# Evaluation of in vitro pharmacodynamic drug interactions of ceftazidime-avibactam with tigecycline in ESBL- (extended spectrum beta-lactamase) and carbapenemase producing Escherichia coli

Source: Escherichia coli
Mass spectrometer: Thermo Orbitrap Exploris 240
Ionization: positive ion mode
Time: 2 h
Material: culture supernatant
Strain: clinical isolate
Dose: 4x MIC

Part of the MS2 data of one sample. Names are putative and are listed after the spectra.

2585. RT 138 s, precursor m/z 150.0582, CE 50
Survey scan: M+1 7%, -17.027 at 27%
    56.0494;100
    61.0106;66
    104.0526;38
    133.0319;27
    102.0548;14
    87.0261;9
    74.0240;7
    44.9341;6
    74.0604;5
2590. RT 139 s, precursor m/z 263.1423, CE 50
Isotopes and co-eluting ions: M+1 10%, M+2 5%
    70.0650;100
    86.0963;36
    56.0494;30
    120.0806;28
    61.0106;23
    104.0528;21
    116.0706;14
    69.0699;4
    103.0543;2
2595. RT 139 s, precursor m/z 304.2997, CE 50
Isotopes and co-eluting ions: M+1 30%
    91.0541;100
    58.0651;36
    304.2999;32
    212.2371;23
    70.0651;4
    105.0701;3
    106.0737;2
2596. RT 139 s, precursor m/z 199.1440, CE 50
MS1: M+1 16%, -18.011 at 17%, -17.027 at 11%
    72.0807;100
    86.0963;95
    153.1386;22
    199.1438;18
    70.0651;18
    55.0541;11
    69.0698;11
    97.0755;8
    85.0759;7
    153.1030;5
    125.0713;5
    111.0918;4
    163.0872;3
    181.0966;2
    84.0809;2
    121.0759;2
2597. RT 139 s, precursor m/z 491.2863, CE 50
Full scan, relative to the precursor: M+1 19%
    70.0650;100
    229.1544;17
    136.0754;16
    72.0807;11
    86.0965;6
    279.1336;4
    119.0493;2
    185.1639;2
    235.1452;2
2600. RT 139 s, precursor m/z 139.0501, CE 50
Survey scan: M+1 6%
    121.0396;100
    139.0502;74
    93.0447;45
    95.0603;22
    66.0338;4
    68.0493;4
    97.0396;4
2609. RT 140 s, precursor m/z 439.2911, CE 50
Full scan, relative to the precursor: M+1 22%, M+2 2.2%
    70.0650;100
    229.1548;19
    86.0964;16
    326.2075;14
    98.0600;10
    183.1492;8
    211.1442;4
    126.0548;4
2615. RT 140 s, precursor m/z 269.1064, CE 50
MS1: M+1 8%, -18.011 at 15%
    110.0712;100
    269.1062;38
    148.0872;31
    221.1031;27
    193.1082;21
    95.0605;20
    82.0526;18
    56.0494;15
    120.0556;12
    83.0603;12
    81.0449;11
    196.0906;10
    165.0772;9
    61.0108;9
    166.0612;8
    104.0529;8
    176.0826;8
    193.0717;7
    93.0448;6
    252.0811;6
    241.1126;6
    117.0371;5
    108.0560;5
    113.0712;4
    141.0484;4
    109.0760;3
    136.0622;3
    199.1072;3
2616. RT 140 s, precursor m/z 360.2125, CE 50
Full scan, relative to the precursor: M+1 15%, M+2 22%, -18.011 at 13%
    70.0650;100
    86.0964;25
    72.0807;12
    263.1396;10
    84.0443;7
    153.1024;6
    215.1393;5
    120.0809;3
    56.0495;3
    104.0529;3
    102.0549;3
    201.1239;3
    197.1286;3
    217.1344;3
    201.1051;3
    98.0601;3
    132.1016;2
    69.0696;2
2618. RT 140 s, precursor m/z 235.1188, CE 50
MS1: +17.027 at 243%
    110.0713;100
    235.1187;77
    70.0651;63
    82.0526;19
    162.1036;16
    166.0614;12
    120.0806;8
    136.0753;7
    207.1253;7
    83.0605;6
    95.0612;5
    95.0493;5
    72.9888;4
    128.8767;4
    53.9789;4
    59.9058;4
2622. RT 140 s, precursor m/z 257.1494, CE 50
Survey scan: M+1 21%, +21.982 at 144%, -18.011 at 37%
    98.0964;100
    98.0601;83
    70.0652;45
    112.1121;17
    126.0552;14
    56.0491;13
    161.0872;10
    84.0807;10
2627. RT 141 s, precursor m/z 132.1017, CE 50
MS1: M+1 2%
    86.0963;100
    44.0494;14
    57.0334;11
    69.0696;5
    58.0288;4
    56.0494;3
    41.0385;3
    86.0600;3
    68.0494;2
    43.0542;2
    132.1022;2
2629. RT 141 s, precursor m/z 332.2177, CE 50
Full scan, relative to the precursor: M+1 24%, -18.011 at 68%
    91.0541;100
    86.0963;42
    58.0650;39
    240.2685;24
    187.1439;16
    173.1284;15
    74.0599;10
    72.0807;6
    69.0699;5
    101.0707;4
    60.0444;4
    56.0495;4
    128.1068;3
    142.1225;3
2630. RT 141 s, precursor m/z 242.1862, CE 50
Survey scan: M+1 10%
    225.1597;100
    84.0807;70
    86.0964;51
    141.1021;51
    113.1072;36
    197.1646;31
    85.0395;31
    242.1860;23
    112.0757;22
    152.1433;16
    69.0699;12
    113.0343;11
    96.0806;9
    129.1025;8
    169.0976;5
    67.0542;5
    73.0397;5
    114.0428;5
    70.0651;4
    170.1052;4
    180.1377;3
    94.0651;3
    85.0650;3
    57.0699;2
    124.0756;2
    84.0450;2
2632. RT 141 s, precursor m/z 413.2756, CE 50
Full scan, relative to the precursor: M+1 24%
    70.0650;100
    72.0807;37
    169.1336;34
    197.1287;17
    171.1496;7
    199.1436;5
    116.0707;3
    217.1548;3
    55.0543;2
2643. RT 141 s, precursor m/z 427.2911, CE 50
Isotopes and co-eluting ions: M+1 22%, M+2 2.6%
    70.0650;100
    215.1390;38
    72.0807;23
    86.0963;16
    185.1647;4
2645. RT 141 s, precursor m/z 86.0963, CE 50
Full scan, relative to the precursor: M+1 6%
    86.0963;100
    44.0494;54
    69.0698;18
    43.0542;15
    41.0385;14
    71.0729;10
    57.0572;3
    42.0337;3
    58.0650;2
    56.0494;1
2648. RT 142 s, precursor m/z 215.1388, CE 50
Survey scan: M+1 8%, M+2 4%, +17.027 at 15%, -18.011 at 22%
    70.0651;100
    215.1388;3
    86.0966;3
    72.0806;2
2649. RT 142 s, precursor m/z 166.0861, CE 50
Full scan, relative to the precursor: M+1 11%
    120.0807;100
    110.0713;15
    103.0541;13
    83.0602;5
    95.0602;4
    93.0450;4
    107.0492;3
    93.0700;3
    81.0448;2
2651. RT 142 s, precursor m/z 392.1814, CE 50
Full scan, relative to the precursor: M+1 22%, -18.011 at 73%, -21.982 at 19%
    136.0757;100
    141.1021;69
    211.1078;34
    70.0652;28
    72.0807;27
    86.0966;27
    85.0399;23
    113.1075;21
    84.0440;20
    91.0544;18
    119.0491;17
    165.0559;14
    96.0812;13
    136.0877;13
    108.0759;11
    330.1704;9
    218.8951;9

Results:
2585 (150.0582): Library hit: Methionine; C5H11NO2S; [M+H]+; CSCCC(N)C(=O)O.
Assigned peaks: 56.0494 C3H6N+; 61.0106 C2H5S+; 74.0240 C2H4NO2+; 74.0604 C3H8NO+; 87.0261 C4H7S+; 102.0548 C4H8NO2+; 104.0526 C4H10NS+; 133.0319 C5H9O2S+
2590 (263.1423): Composition C11H23N2O3S+; not identified further. Class: Carboxylic acids and derivatives.
Assigned peaks: 56.0494 C3H6N+; 61.0106 C2H5S+; 70.0650 C4H8N+; 86.0963 C5H12N+; 104.0528 C4H10NS+; 116.0706 C5H10NO2+; 120.0806 C8H10N+
2595 (304.2997): Composition C21H38N+; not identified further.
Assigned peaks: 58.0651 C3H8N+; 91.0541 C7H7+; 212.2371 C14H30N+; 304.2999 C21H38N+ (precursor)
2596 (199.1440): Composition C10H19N2O2+; not identified further.
Assigned peaks: 55.0541 C4H7+; 69.0698 C5H9+; 70.0651 C4H8N+; 72.0807 C4H10N+; 85.0759 C4H9N2+; 86.0963 C5H12N+; 97.0755 C5H9N2+; 111.0918 C6H11N2+; 125.0713 C6H9N2O+; 153.1030 C8H13N2O+; 153.1386 C9H17N2+; 199.1438 C10H19N2O2+ (precursor)
2597 (491.2863): C25H39N4O6+; most likely C25H38N4O6 as [M+H]+. No structure assigned.
Structure candidates for C25H38N4O6 [M+H]+, most likely first: CC(C)CC(NC(=O)C(N)C(C)C)C(=O)N1CCCC1C(=O)NC(Cc1ccc(O)cc1)C(=O)O (in silico): 0.07; CCC(C)C(NC(=O)C(N)C(C)C)C(=O)N1CCCC1C(=O)NC(Cc1ccc(O)cc1)C(=O)O (in silico): 0.05; none of these: 0.88
Assigned peaks: 70.0650 C4H8N+; 72.0807 C4H10N+; 86.0965 C5H12N+; 136.0754 C8H10NO+; 229.1544 C11H21N2O3+; 279.1336 C14H19N2O4+
2600 (139.0501): [M+H]+, C6H6N2O2, O=C(O)C=Cc1cnc[nH]1, Urocanic acid [level 2].
Assigned peaks: 66.0338 C4H4N+; 68.0493 C4H6N+; 93.0447 C5H5N2+; 95.0603 C5H7N2+; 97.0396 C4H5N2O+; 121.0396 C6H5N2O+; 139.0502 C6H7N2O2+ (precursor)
2609 (439.2911): C22H39N4O5+; most likely C22H38N4O5 as [M+H]+. No structure assigned.
Structure candidates for C22H38N4O5 [M+H]+, most likely first: CC(C)CC(N)C(=O)N1CCCC1C(=O)N1CCCC1C(=O)NC(CC(C)C)C(=O)O: 0.04; CCC(C)C(NC(=O)C1CCCN1C(=O)C1CCCN1C(=O)C(N)CC(C)C)C(=O)O (in silico): 0.04; CCC(C)C(N)C(=O)N1CCCC1C(=O)N1CCCC1C(=O)NC(C(=O)O)C(C)CC (in silico): 0.03; CCC(C)C(N)C(=O)N1CCCC1C(=O)N1CCCC1C(=O)NC(CC(C)C)C(=O)O (in silico): 0.03; none of these: 0.86
Assigned peaks: 70.0650 C4H8N+; 86.0964 C5H12N+; 98.0600 C5H8NO+; 183.1492 C10H19N2O+; 229.1548 C11H21N2O3+; 326.2075 C16H28N3O4+
2615 (269.1064): C11H17N4O2S+; most likely C11H16N4O2S as [M+H]+. No structure assigned. Class: Carboxylic acids and derivatives.
Structure candidates for C11H16N4O2S [M+H]+, most likely first: CSCCC1NC(=O)C(Cc2cnc[nH]2)NC1=O (in silico): 0.17; none of these: 0.83
Assigned peaks: 56.0494 C3H6N+; 61.0108 C2H5S+; 81.0449 C4H5N2+; 83.0603 C4H7N2+; 93.0448 C5H5N2+; 95.0605 C5H7N2+; 104.0529 C4H10NS+; 108.0560 C5H6N3+; 110.0712 C5H8N3+; 113.0712 C5H9N2O+; 117.0371 C5H9OS+; 120.0556 C6H6N3+; 148.0872 C8H10N3+; 165.0772 C7H9N4O+; 166.0612 C7H8N3O2+; 176.0826 C9H10N3O+; 193.0717 C8H9N4O2+; 193.1082 C9H13N4O+; 196.0906 C9H14N3S+; 221.1031 C10H13N4O2+; 269.1062 C11H17N4O2S+ (precursor)
2616 (360.2125): C16H30N3O6+; most likely C16H29N3O6 as [M+H]+. No structure assigned.
Assigned peaks: 70.0650 C4H8N+; 72.0807 C4H10N+; 84.0443 C4H6NO+; 86.0964 C5H12N+; 153.1024 C8H13N2O+; 215.1393 C10H19N2O3+; 263.1396 C14H19N2O3+
2618 (235.1188): Level 2: Cyclo(his-pro) | C11H14N4O2 | [M+H]+ | O=C1NC(Cc2cnc[nH]2)C(=O)N2CCCC12.
Assigned peaks: 70.0651 C4H8N+; 83.0605 C4H7N2+; 95.0612 C5H7N2+; 110.0713 C5H8N3+; 166.0614 C7H8N3O2+; 235.1187 C11H15N4O2+ (precursor)
2622 (257.1494): Composition C12H21N2O4+; not identified further.
Structure candidates for C12H20N2O4 [M+H]+, most likely first: CCC(C)C(NC(=O)C1CCCN1C=O)C(=O)O (in silico): 0.06; CC(C)CC(NC(=O)C1CCCN1C=O)C(=O)O (in silico): 0.04; none of these: 0.90
Assigned peaks: 56.0491 C3H6N+; 70.0652 C4H8N+; 84.0807 C5H10N+; 98.0601 C5H8NO+; 98.0964 C6H12N+; 112.1121 C7H14N+; 126.0552 C6H8NO2+
2627 (132.1017): C6H13NO2, [M+H]+: Leucine or an isomer (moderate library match). CC(C)CC(N)C(=O)O The spectrum does not separate it from Norleucine (CCCCC(N)C(=O)O).
Assigned peaks: 41.0385 C3H5+; 43.0542 C3H7+; 44.0494 C2H6N+; 69.0696 C5H9+; 86.0963 C5H12N+; 132.1022 C6H14NO2+ (precursor)
2629 (332.2177): C15H30N3O5+; most likely C15H29N3O5 as [M+H]+. No structure assigned.
Structure candidates for C15H29N3O5 [M+H]+, most likely first: Ile-Thr-Val, CCC(C)C(N)C(=O)NC(C(=O)NC(C(=O)O)C(C)C)C(C)O: 0.50; Leu-Thr-Val, CC(C)CC(N)C(=O)NC(C(=O)NC(C(=O)O)C(C)C)C(C)O: 0.08; none of these: 0.42
Assigned peaks: 56.0495 C3H6N+; 58.0650 C3H8N+; 60.0444 C2H6NO+; 69.0699 C5H9+; 72.0807 C4H10N+; 74.0599 C3H8NO+; 86.0963 C5H12N+; 91.0541 C7H7+; 101.0707 C4H9N2O+; 173.1284 C8H17N2O2+; 187.1439 C9H19N2O2+
2630 (242.1862): C12H24N3O2+; most likely C12H23N3O2 as [M+H]+. No structure assigned.
Structure candidates for C12H23N3O2 [M+H]+, most likely first: 3-(4-aminobutyl)-6-(2-methylpropyl)piperazine-2,5-dione, CC(C)CC1NC(=O)C(CCCCN)NC1=O: 0.34; 3-(4-aminobutyl)-6-[(2S)-butan-2-yl]piperazine-2,5-dione, CCC(C)C1NC(=O)C(CCCCN)NC1=O (in silico): 0.12; none of these: 0.54
Assigned peaks: 67.0542 C5H7+; 69.0699 C5H9+; 70.0651 C4H8N+; 73.0397 C2H5N2O+; 84.0807 C5H10N+; 85.0395 C3H5N2O+; 86.0964 C5H12N+; 96.0806 C6H10N+; 112.0757 C6H10NO+; 113.0343 C4H5N2O2+; 113.1072 C6H13N2+; 129.1025 C6H13N2O+; 141.1021 C7H13N2O+; 152.1433 C10H18N+; 169.0976 C8H13N2O2+; 197.1646 C11H21N2O+; 225.1597 C12H21N2O2+; 242.1860 C12H24N3O2+ (precursor)
2632 (413.2756): C20H37N4O5+; most likely C20H36N4O5 as [M+H]+. No structure assigned. Class: Polypeptides.
Structure candidates for C20H36N4O5 [M+H]+, most likely first: CC(C)C(NC(=O)C(NC(=O)C(NC(=O)C1CCCN1)C(C)C)C(C)C)C(=O)O (in silico): 0.20; none of these: 0.80
Assigned peaks: 70.0650 C4H8N+; 72.0807 C4H10N+; 169.1336 C9H17N2O+; 171.1496 C9H19N2O+; 197.1287 C10H17N2O2+; 199.1436 C10H19N2O2+
2643 (427.2911): C21H39N4O5+; most likely C21H38N4O5 as [M+H]+. No structure assigned.
Structure candidates for C21H38N4O5 [M+H]+, most likely first: CC(C)CC(NC(=O)C(N)C(C)C)C(=O)N1CCCC1C(=O)NC(C(=O)O)C(C)C: 0.15; CCC(C)C(NC(=O)C(N)C(C)C)C(=O)N1CCCC1C(=O)NC(C(=O)O)C(C)C (in silico): 0.07; none of these: 0.78
Assigned peaks: 70.0650 C4H8N+; 72.0807 C4H10N+; 86.0963 C5H12N+; 185.1647 C10H21N2O+; 215.1390 C10H19N2O3+
2645 (86.0963): Composition C5H12N+; not identified further. Possibly formed in the source.
Assigned peaks: 41.0385 C3H5+; 42.0337 C2H4N+; 43.0542 C3H7+; 44.0494 C2H6N+; 69.0698 C5H9+; 86.0963 C5H12N+ (precursor)
2648 (215.1388): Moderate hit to H-Pro-Val-OH, C1CNC(C(=O)NC(C(=O)O)C(C)C)C1; C10H18N2O3 as [M+H]+. The formula is firmer than the structure. Possibly an in-source product of 2643.
Assigned peaks: 70.0651 C4H8N+; 72.0806 C4H10N+; 86.0966 C5H12N+; 215.1388 C10H19N2O3+ (precursor)
2649 (166.0861): Composition C9H12NO2+; not identified further. Possibly formed in the source.
Assigned peaks: 103.0541 C8H7+; 120.0807 C8H10N+
2651 (392.1814): C19H26N3O6+; most likely C19H25N3O6 as [M+H]+. No structure assigned.
Assigned peaks: 70.0652 C4H8N+; 72.0807 C4H10N+; 84.0440 C4H6NO+; 85.0399 C3H5N2O+; 86.0966 C5H12N+; 91.0544 C7H7+; 96.0812 C6H10N+; 113.1075 C6H13N2+; 119.0491 C8H7O+; 136.0757 C8H10NO+; 136.0877 C7H10N3+; 141.1021 C7H13N2O+; 211.1078 C10H15N2O3+
